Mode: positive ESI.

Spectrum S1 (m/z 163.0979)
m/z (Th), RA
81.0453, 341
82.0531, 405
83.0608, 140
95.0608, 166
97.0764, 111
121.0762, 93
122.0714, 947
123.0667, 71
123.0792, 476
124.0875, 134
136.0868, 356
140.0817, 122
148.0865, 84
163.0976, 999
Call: Ion formula C8H11N4+; adduct and structure open. Elutes at 7.4 min.
Peaks: 81.0453 = C4H5N2+ (C4H6N2 lost); 83.0608 = C4H7N2+ (C4H4N2 lost); 95.0608 = C5H7N2+ (C3H4N2 lost); 97.0764 = C5H9N2+ (C3H2N2 lost); 121.0762 = C7H9N2+ (CH2N2 lost); 122.0714 = C6H8N3+ (C2H3N lost); 123.0667 = C5H7N4+ (C3H4 lost); 123.0792 = C6H9N3+•; 124.0875 = C6H10N3+ (C2HN lost); 136.0868 = C7H10N3+ (HCN lost); 163.0976 = C8H11N4+ (precursor)

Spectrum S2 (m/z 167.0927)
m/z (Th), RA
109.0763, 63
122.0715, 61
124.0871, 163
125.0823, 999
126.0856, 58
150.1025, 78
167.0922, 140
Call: Likely formula C7H10N4O ([M+H]+, ion C7H11N4O+). Elutes at 7.4 min.
Peaks: 109.0763 = C6H9N2+ (CH2N2O lost); 122.0715 = C6H8N3+ (CH3NO lost); 124.0871 = C6H10N3+ (HNCO lost); 125.0823 = C5H9N4+ (C2H2O lost); 167.0922 = C7H11N4O+ (precursor)
Candidates for C7H10N4O [M+H]+, with the chance of each: CC(=O)Nc1nc(C)nc(C)n1 (in silico) (0.06); CC(=O)Nc1nnc(C)c(C)n1 (in silico) (0.05); N-[6-(methylamino)pyrimidin-4-yl]acetamide, CNc1cc(NC(C)=O)ncn1 (0.04); other (0.85)

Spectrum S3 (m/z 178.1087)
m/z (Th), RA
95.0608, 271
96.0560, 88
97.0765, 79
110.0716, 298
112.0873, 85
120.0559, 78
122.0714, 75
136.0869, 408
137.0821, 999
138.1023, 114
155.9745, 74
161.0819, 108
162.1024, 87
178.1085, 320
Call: Ion formula C8H12N5+; adduct and structure open. Elutes at 7.4 min.
Peaks: 95.0608 = C5H7N2+ (C3H5N3 lost); 96.0560 = C4H6N3+ (C4H6N2 lost); 97.0765 = C5H9N2+ (C3H3N3 lost); 110.0716 = C5H8N3+ (C3H4N2 lost); 112.0873 = C5H10N3+ (C3H2N2 lost); 120.0559 = C6H6N3+ (C2H6N2 lost); 122.0714 = C6H8N3+ (C2H4N2 lost); 136.0869 = C7H10N3+ (CH2N2 lost); 137.0821 = C6H9N4+ (C2H3N lost); 138.1023 = C7H12N3+ (CN2 lost); 161.0819 = C8H9N4+ (NH3 lost); 178.1085 = C8H12N5+ (precursor)

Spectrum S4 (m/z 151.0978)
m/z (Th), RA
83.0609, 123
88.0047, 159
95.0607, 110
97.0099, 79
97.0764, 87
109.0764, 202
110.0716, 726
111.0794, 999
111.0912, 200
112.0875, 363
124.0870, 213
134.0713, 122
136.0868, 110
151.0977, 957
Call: Ion formula C7H11N4+; adduct and structure open. Elutes at 7.4 min.
Peaks: 83.0609 = C4H7N2+ (C3H4N2 lost); 95.0607 = C5H7N2+ (C2H4N2 lost); 97.0764 = C5H9N2+ (C2H2N2 lost); 109.0764 = C6H9N2+ (CH2N2 lost); 110.0716 = C5H8N3+ (C2H3N lost); 111.0912 = C6H11N2+ (CN2 lost); 112.0875 = C5H10N3+ (C2HN lost); 124.0870 = C6H10N3+ (HCN lost); 134.0713 = C7H8N3+ (NH3 lost); 151.0977 = C7H11N4+ (precursor)

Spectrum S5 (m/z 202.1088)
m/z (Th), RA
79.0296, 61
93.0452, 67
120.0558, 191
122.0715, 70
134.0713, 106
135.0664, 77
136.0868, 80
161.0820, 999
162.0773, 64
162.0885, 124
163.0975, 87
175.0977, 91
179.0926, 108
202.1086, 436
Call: Ion formula C10H12N5+; adduct and structure open. Elutes at 7.4 min.
Peaks: 79.0296 = C4H3N2+; 93.0452 = C5H5N2+; 120.0558 = C6H6N3+ (C4H6N2 lost); 122.0715 = C6H8N3+ (C4H4N2 lost); 134.0713 = C7H8N3+ (C3H4N2 lost); 135.0664 = C6H7N4+ (C4H5N lost); 136.0868 = C7H10N3+ (C3H2N2 lost); 161.0820 = C8H9N4+ (C2H3N lost); 162.0773 = C7H8N5+ (C3H4 lost); 163.0975 = C8H11N4+ (C2HN lost); 175.0977 = C9H11N4+ (HCN lost); 202.1086 = C10H12N5+ (precursor)

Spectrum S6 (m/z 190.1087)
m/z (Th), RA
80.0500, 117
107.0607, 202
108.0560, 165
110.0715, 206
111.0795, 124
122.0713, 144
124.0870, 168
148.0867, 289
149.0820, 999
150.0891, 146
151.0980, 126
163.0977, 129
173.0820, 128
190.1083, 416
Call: Ion formula C9H12N5+; adduct and structure open. Elutes at 7.4 min.
Peaks: 80.0500 = C5H6N+; 107.0607 = C6H7N2+ (C3H5N3 lost); 108.0560 = C5H6N3+ (C4H6N2 lost); 110.0715 = C5H8N3+ (C4H4N2 lost); 122.0713 = C6H8N3+ (C3H4N2 lost); 124.0870 = C6H10N3+ (C3H2N2 lost); 148.0867 = C8H10N3+ (CH2N2 lost); 149.0820 = C7H9N4+ (C2H3N lost); 151.0980 = C7H11N4+ (C2HN lost); 163.0977 = C8H11N4+ (HCN lost); 173.0820 = C9H9N4+ (NH3 lost); 190.1083 = C9H12N5+ (precursor)

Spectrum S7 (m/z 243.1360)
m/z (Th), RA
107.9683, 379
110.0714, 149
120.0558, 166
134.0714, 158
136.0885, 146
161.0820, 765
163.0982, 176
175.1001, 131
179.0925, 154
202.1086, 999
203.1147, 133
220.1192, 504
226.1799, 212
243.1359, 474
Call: Ion formula C12H15N6+; adduct and structure open. This ion alone may not settle the call. Elutes at 7.5 min.
Peaks: 110.0714 = C5H8N3+; 120.0558 = C6H6N3+; 134.0714 = C7H8N3+; 161.0820 = C8H9N4+ (C4H6N2 lost); 163.0982 = C8H11N4+ (C4H4N2 lost); 202.1086 = C10H12N5+ (C2H3N lost); 243.1359 = C12H15N6+ (precursor)

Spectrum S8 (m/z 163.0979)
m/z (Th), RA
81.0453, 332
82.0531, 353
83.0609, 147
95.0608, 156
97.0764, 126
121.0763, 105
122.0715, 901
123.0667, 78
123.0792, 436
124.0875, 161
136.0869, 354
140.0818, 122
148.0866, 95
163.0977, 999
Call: Ion formula C8H11N4+; adduct and structure open. Elutes at 7.5 min.
Peaks: 81.0453 = C4H5N2+ (C4H6N2 lost); 83.0609 = C4H7N2+ (C4H4N2 lost); 95.0608 = C5H7N2+ (C3H4N2 lost); 97.0764 = C5H9N2+ (C3H2N2 lost); 121.0763 = C7H9N2+ (CH2N2 lost); 122.0715 = C6H8N3+ (C2H3N lost); 123.0667 = C5H7N4+ (C3H4 lost); 123.0792 = C6H9N3+•; 124.0875 = C6H10N3+ (C2HN lost); 136.0869 = C7H10N3+ (HCN lost); 163.0977 = C8H11N4+ (precursor)

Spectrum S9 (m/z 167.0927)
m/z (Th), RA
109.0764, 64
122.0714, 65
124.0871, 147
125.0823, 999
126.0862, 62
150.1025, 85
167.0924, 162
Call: Likely formula C7H10N4O ([M+H]+, ion C7H11N4O+). Class: Organonitrogen compounds. Elutes at 7.5 min.
Peaks: 109.0764 = C6H9N2+ (CH2N2O lost); 122.0714 = C6H8N3+ (CH3NO lost); 124.0871 = C6H10N3+ (HNCO lost); 125.0823 = C5H9N4+ (C2H2O lost); 167.0924 = C7H11N4O+ (precursor)
Candidates for C7H10N4O [M+H]+, with the chance of each: CC(=O)Nc1nc(C)nc(C)n1 (in silico) (0.06); CC(=O)Nc1nnc(C)c(C)n1 (in silico) (0.05); N-[6-(methylamino)pyrimidin-4-yl]acetamide, CNc1cc(NC(C)=O)ncn1 (0.04); other (0.85)

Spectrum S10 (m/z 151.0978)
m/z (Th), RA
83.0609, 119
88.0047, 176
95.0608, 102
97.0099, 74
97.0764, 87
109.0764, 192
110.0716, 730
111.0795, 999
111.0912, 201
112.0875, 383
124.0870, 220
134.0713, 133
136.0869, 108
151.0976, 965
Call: Ion formula C7H11N4+; adduct and structure open. Possibly formed in the source. Elutes at 7.5 min.
Peaks: 83.0609 = C4H7N2+ (C3H4N2 lost); 95.0608 = C5H7N2+ (C2H4N2 lost); 97.0764 = C5H9N2+ (C2H2N2 lost); 109.0764 = C6H9N2+ (CH2N2 lost); 110.0716 = C5H8N3+ (C2H3N lost); 111.0912 = C6H11N2+ (CN2 lost); 112.0875 = C5H10N3+ (C2HN lost); 124.0870 = C6H10N3+ (HCN lost); 134.0713 = C7H8N3+ (NH3 lost); 151.0976 = C7H11N4+ (precursor)

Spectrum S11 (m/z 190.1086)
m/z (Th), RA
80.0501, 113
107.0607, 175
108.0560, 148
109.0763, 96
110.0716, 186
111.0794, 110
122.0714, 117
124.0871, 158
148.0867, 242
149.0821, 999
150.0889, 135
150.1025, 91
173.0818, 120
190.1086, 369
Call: Ion formula C9H12N5+; adduct and structure open. Elutes at 7.5 min.
Peaks: 80.0501 = C5H6N+; 107.0607 = C6H7N2+ (C3H5N3 lost); 108.0560 = C5H6N3+ (C4H6N2 lost); 109.0763 = C6H9N2+ (C3H3N3 lost); 110.0716 = C5H8N3+ (C4H4N2 lost); 122.0714 = C6H8N3+ (C3H4N2 lost); 124.0871 = C6H10N3+ (C3H2N2 lost); 148.0867 = C8H10N3+ (CH2N2 lost); 149.0821 = C7H9N4+ (C2H3N lost); 150.1025 = C8H12N3+ (CN2 lost); 173.0818 = C9H9N4+ (NH3 lost); 190.1086 = C9H12N5+ (precursor)

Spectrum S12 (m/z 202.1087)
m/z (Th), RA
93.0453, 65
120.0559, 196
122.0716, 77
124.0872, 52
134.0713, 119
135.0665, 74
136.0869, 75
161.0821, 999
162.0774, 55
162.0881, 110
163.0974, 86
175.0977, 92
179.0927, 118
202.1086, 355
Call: Ion formula C10H12N5+; adduct and structure open. Elutes at 7.5 min.
Peaks: 93.0453 = C5H5N2+; 120.0559 = C6H6N3+ (C4H6N2 lost); 122.0716 = C6H8N3+ (C4H4N2 lost); 124.0872 = C6H10N3+ (C4H2N2 lost); 134.0713 = C7H8N3+ (C3H4N2 lost); 135.0665 = C6H7N4+ (C4H5N lost); 136.0869 = C7H10N3+ (C3H2N2 lost); 161.0821 = C8H9N4+ (C2H3N lost); 162.0774 = C7H8N5+ (C3H4 lost); 163.0974 = C8H11N4+ (C2HN lost); 175.0977 = C9H11N4+ (HCN lost); 202.1086 = C10H12N5+ (precursor)

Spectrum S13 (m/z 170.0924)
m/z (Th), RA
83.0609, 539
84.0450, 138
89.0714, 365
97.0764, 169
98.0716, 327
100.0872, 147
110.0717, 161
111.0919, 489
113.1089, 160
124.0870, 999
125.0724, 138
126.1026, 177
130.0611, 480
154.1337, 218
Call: Likely formula C7H11N3O2 ([M+H]+, ion C7H12N3O2+). Elutes at 7.5 min.
Peaks: 83.0609 = C4H7N2+ (C3H5NO2 lost); 84.0450 = C4H6NO+ (C3H6N2O lost); 89.0714 = C3H9N2O+ (C4H3NO lost); 97.0764 = C5H9N2+ (C2H3NO2 lost); 98.0716 = C4H8N3+ (C3H4O2 lost); 100.0872 = C4H10N3+ (C3H2O2 lost); 110.0717 = C5H8N3+ (C2H4O2 lost); 111.0919 = C6H11N2+ (CHNO2 lost); 124.0870 = C6H10N3+ (CH2O2 lost); 126.1026 = C6H12N3+ (CO2 lost); 130.0611 = C4H8N3O2+ (C3H4 lost)

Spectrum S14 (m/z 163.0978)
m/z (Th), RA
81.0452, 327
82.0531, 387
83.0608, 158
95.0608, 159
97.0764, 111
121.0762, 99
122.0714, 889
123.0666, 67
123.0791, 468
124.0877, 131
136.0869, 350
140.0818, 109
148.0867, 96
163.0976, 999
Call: Ion formula C8H11N4+; adduct and structure open. Elutes at 7.6 min.
Peaks: 81.0452 = C4H5N2+ (C4H6N2 lost); 83.0608 = C4H7N2+ (C4H4N2 lost); 95.0608 = C5H7N2+ (C3H4N2 lost); 97.0764 = C5H9N2+ (C3H2N2 lost); 121.0762 = C7H9N2+ (CH2N2 lost); 122.0714 = C6H8N3+ (C2H3N lost); 123.0666 = C5H7N4+ (C3H4 lost); 123.0791 = C6H9N3+•; 124.0877 = C6H10N3+ (C2HN lost); 136.0869 = C7H10N3+ (HCN lost); 163.0976 = C8H11N4+ (precursor)

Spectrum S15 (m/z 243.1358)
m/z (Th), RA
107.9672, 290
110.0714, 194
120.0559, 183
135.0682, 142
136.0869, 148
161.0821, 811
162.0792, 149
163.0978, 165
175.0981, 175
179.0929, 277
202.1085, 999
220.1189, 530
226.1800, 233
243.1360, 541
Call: Ion formula C12H15N6+; adduct and structure open. This ion alone may not settle the call. Elutes at 7.6 min.
Peaks: 110.0714 = C5H8N3+; 120.0559 = C6H6N3+; 136.0869 = C7H10N3+; 161.0821 = C8H9N4+ (C4H6N2 lost); 163.0978 = C8H11N4+ (C4H4N2 lost); 175.0981 = C9H11N4+ (C3H4N2 lost); 202.1085 = C10H12N5+ (C2H3N lost); 243.1360 = C12H15N6+ (precursor)

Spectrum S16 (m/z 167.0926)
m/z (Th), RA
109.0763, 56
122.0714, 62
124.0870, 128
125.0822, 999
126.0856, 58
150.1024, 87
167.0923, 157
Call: Likely formula C7H10N4O ([M+H]+, ion C7H11N4O+). Elutes at 7.6 min.
Peaks: 109.0763 = C6H9N2+ (CH2N2O lost); 122.0714 = C6H8N3+ (CH3NO lost); 124.0870 = C6H10N3+ (HNCO lost); 125.0822 = C5H9N4+ (C2H2O lost); 167.0923 = C7H11N4O+ (precursor)
Candidates for C7H10N4O [M+H]+, with the chance of each: CC(=O)Nc1nc(C)nc(C)n1 (in silico) (0.06); CC(=O)Nc1nnc(C)c(C)n1 (in silico) (0.05); N-[6-(methylamino)pyrimidin-4-yl]acetamide, CNc1cc(NC(C)=O)ncn1 (0.04); other (0.85)

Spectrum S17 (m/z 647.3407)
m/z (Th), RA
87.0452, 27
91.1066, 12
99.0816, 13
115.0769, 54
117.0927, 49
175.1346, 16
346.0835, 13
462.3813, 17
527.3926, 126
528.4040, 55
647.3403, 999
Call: Unknown. Elutes at 7.6 min.

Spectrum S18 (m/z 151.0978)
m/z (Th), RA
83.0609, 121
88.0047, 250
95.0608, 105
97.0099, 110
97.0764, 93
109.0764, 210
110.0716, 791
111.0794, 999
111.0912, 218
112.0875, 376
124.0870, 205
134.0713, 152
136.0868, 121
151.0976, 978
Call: Ion formula C7H11N4+; adduct and structure open. Elutes at 7.6 min.
Peaks: 83.0609 = C4H7N2+ (C3H4N2 lost); 95.0608 = C5H7N2+ (C2H4N2 lost); 97.0764 = C5H9N2+ (C2H2N2 lost); 109.0764 = C6H9N2+ (CH2N2 lost); 110.0716 = C5H8N3+ (C2H3N lost); 111.0912 = C6H11N2+ (CN2 lost); 112.0875 = C5H10N3+ (C2HN lost); 124.0870 = C6H10N3+ (HCN lost); 134.0713 = C7H8N3+ (NH3 lost); 151.0976 = C7H11N4+ (precursor)

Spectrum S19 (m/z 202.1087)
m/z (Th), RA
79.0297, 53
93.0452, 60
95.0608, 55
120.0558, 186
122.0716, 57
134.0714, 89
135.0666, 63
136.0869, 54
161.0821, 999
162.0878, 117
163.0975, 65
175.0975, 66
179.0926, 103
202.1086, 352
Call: Ion formula C10H12N5+; adduct and structure open. Elutes at 7.6 min.
Peaks: 79.0297 = C4H3N2+; 93.0452 = C5H5N2+; 95.0608 = C5H7N2+; 120.0558 = C6H6N3+ (C4H6N2 lost); 122.0716 = C6H8N3+ (C4H4N2 lost); 134.0714 = C7H8N3+ (C3H4N2 lost); 135.0666 = C6H7N4+ (C4H5N lost); 136.0869 = C7H10N3+ (C3H2N2 lost); 161.0821 = C8H9N4+ (C2H3N lost); 163.0975 = C8H11N4+ (C2HN lost); 175.0975 = C9H11N4+ (HCN lost); 202.1086 = C10H12N5+ (precursor)

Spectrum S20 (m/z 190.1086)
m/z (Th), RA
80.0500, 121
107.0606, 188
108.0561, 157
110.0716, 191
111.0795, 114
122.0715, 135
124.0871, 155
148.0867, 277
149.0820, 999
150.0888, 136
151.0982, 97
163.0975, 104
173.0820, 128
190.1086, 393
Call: Ion formula C9H12N5+; adduct and structure open. Elutes at 7.6 min.
Peaks: 80.0500 = C5H6N+; 107.0606 = C6H7N2+ (C3H5N3 lost); 108.0561 = C5H6N3+ (C4H6N2 lost); 110.0716 = C5H8N3+ (C4H4N2 lost); 122.0715 = C6H8N3+ (C3H4N2 lost); 124.0871 = C6H10N3+ (C3H2N2 lost); 148.0867 = C8H10N3+ (CH2N2 lost); 149.0820 = C7H9N4+ (C2H3N lost); 151.0982 = C7H11N4+ (C2HN lost); 163.0975 = C8H11N4+ (HCN lost); 173.0820 = C9H9N4+ (NH3 lost); 190.1086 = C9H12N5+ (precursor)

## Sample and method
Study organism: Bike
Mass spectrometer: Q Exactive
Study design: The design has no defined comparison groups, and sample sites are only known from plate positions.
Preparation in this study: Surfaces swabbed with prewashed 50% ethanol swabs; data-dependent MS/MS on a Q Exactive.
Extract: 50% ethanol swab
Material: swab of bike, helmet or lock surface
Setting: bike and helmet surfaces
Dataset: Wide MS Course Human Habitat Group 1
MassIVE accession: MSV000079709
